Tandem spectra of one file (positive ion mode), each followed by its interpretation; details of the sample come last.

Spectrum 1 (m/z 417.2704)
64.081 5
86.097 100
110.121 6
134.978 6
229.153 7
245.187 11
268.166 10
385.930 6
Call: Likely formula C19H36N4O6 ([M+H]+, ion C19H37N4O6+). Confidence 0.93. Retention time: 2.7 min.
Possible structures for C19H36N4O6 [M+H]+ (probability): CCC(C)C(NC(=O)C(CC(C)C)NC(=O)C(NC(=O)C(C)N)C(C)O)C(=O)O (in silico): 0.07; CCC(C)C(NC(=O)C(NC(=O)C(C)N)C(C)O)C(=O)NC(CC(C)C)C(=O)O (in silico): 0.04; CCC(C)C(NC(=O)C(NC(=O)C(NC(=O)C(C)N)C(C)O)C(C)CC)C(=O)O (in silico): 0.03; other: 0.86

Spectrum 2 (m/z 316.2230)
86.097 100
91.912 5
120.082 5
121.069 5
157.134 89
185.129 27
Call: Likely formula C15H29N3O4 ([M+H]+, ion C15H30N3O4+). Confidence 0.98. Retention time: 2.8 min.
Possible structures for C15H29N3O4 [M+H]+ (probability): Ala-Ile-Ile, CCC(C)C(NC(=O)C(NC(=O)C(C)N)C(C)CC)C(=O)O: 0.08; Ala-Ile-Leu, CCC(C)C(NC(=O)C(C)N)C(=O)NC(CC(C)C)C(=O)O: 0.06; Ala-Leu-Ile, CCC(C)C(NC(=O)C(CC(C)C)NC(=O)C(C)N)C(=O)O: 0.05; Ala-Leu-Leu, CC(C)CC(NC(=O)C(CC(C)C)NC(=O)C(C)N)C(=O)O: 0.03; other: 0.78

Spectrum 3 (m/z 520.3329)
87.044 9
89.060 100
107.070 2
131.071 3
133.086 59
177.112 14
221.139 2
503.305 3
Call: Putatively undecaethylene glycol (C22H46O12, [M+NH4]+): OCCOCCOCCOCCOCCOCCOCCOCCOCCOCCOCCO. Retention time: 2.8 min.

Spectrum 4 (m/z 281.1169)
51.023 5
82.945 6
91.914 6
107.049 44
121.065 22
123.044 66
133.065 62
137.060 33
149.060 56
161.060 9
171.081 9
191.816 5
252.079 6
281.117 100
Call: Composition C18H17O3+; not identified further. Confidence 1.00. Retention time: 2.9 min.

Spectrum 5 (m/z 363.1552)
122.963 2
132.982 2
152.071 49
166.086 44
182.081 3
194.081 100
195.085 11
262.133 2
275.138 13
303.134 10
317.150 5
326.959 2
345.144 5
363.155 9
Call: Ion formula probably C18H23N2O6+. Confidence 0.50. Retention time: 2.9 min.

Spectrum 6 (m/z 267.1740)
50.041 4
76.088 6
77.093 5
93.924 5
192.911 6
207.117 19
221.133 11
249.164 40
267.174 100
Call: Composition C19H23O+; not identified further. Confidence 0.98. Retention time: 2.9 min.

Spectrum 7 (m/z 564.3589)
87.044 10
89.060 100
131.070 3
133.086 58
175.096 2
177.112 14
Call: Putatively dodecaethylene glycol (C24H50O13, [M+NH4]+): C(CO)OCCOCCOCCOCCOCCOCCOCCOCCOCCOCCOCCO. Compound class: Organooxygen compounds. Retention time: 2.9 min.

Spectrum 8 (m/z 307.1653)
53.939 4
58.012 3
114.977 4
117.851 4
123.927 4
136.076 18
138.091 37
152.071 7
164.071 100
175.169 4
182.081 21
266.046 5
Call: Composition C16H23N2O4+; not identified further. Confidence 0.99. Retention time: 3.0 min.

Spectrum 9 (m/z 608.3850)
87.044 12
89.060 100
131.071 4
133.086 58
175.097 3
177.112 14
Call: Level 3: C26H54O14 | [M+NH4]+ | HO-PEG13-OH or isomer | C(COCCOCCOCCOCCOCCOCCOCCO)OCCOCCOCCOCCOCCO. Retention time: 3.0 min.

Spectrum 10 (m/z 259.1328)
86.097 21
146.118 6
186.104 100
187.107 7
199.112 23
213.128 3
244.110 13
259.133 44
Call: Formula only (level 4): ion C16H19O3+; adduct uncertain. Retention time: 3.0 min.

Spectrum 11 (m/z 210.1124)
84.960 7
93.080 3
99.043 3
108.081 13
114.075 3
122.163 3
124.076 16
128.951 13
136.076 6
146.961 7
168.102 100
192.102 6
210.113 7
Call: Composition C11H16NO3+; not identified further. Confidence 0.99. Retention time: 3.1 min.

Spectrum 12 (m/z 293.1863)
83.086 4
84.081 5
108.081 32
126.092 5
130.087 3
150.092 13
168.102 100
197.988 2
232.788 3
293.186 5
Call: Composition C16H25N2O3+; not identified further. Confidence 0.98. Retention time: 3.1 min.

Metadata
Species: Rattus norvegicus
Mass spectrometer: Q Exactive
Study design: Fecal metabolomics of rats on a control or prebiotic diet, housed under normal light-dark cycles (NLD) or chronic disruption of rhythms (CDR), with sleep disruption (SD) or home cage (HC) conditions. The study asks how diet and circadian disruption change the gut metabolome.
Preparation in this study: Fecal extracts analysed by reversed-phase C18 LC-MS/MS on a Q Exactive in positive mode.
Sample: material: feces; treatment: prebiotic diet; setting: normal light-dark cycle
Study: ONR Primary - Rat - fecal
Keywords: ONR, Stool, metabolomics, sleep, GNPS
Accession: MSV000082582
